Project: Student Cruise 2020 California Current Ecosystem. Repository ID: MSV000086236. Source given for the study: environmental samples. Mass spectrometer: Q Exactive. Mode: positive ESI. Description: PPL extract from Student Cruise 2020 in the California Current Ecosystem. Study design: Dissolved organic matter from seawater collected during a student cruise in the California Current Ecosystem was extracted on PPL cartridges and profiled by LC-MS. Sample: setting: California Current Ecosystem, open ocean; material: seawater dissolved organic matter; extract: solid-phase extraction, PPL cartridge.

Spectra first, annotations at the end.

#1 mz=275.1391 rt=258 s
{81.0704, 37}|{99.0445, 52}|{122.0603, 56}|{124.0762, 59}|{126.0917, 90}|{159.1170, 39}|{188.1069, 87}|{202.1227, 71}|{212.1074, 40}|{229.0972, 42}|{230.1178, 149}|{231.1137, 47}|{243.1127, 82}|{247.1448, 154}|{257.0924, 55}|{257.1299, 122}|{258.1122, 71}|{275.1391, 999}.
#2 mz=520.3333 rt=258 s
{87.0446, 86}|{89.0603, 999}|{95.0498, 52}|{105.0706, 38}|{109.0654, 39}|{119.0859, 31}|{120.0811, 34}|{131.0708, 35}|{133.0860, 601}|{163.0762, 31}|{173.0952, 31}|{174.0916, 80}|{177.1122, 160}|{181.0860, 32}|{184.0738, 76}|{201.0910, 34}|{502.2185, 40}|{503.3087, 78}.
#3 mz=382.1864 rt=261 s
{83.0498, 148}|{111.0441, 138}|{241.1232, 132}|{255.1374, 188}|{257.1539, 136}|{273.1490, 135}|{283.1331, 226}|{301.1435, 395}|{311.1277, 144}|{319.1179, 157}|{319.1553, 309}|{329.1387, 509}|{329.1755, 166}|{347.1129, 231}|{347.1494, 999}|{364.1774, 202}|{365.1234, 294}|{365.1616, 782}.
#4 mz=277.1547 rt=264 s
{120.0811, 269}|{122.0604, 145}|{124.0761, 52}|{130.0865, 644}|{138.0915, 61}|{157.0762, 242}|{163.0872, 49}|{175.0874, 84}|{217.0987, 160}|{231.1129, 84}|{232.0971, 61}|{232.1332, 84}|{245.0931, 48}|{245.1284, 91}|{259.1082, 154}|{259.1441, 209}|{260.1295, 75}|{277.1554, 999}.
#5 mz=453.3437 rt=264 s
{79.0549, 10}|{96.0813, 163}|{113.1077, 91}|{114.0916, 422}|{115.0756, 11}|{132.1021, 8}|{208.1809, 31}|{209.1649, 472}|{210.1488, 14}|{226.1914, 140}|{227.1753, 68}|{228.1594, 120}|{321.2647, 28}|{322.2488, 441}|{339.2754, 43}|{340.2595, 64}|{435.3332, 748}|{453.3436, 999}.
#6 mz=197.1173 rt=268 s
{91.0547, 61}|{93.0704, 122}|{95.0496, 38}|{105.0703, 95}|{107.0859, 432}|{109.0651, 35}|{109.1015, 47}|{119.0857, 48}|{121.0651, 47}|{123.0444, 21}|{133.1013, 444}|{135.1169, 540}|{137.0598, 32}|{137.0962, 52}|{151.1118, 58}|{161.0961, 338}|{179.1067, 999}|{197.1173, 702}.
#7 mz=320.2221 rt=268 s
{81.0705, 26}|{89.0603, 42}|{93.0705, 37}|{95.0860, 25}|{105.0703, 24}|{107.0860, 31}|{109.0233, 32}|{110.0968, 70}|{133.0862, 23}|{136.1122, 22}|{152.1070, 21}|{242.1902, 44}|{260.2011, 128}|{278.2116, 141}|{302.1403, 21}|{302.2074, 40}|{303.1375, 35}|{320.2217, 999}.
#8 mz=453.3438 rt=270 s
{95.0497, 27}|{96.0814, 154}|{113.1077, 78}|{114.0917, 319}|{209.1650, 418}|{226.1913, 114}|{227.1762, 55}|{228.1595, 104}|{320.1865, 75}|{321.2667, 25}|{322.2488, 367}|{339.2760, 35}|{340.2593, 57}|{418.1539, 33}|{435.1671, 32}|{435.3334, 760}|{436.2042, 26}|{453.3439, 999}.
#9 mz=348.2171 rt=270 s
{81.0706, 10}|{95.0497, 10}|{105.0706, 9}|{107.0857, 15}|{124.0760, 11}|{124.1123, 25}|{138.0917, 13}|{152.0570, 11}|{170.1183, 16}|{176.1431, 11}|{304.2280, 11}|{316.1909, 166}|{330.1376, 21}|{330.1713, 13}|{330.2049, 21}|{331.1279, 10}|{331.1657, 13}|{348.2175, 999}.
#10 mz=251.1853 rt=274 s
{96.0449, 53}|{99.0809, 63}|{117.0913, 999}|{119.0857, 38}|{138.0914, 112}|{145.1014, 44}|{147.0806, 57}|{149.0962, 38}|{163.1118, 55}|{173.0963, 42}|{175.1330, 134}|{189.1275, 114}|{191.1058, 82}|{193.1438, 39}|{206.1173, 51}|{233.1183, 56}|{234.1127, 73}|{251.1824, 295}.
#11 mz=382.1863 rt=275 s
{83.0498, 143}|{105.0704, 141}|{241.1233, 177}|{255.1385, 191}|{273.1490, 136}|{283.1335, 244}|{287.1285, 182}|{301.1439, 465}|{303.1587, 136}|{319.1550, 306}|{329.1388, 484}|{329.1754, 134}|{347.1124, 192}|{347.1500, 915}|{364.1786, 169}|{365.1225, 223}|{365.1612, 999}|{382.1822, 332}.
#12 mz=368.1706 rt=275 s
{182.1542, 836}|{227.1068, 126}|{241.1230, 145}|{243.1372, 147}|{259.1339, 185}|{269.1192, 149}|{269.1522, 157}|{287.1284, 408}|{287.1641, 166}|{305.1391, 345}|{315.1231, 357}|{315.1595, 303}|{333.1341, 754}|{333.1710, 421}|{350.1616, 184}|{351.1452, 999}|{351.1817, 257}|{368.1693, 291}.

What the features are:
1 (275.1391): Composition C15H19N2O3+; not identified further.
2 (520.3333): Formula C22H46O12, ion [M+NH4]+. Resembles undecaethylene glycol (C(COCCOCCOCCOCCOCCO)OCCOCCOCCOCCOCCO) but not peak for peak; possibly an isomer.
3 (382.1864): Composition C19H28NO7+; not identified further.
4 (277.1547): Ion C15H21N2O3+, likely [M+H]+ of C15H20N2O3; structure open.
5 (453.3437): Composition C24H45N4O4+; not identified further. Class: Lactams.
6 (197.1173): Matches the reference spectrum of Loliolide. Formula C11H16O3, ion [M+H]+, structure CC1(C)CC(O)CC2(C)OC(=O)C=C12.
7 (320.2221): Composition C19H30NO3+; not identified further.
8 (453.3438): Composition C24H45N4O4+; not identified further.
9 (348.2171): Composition C20H30NO4+; not identified further.
10 (251.1853): Ion C12H27O5+, likely [M+H]+ of C12H26O5; structure open. Class: Organooxygen compounds.
11 (382.1863): Composition C19H28NO7+; not identified further.
12 (368.1706): Composition C18H26NO7+; not identified further.
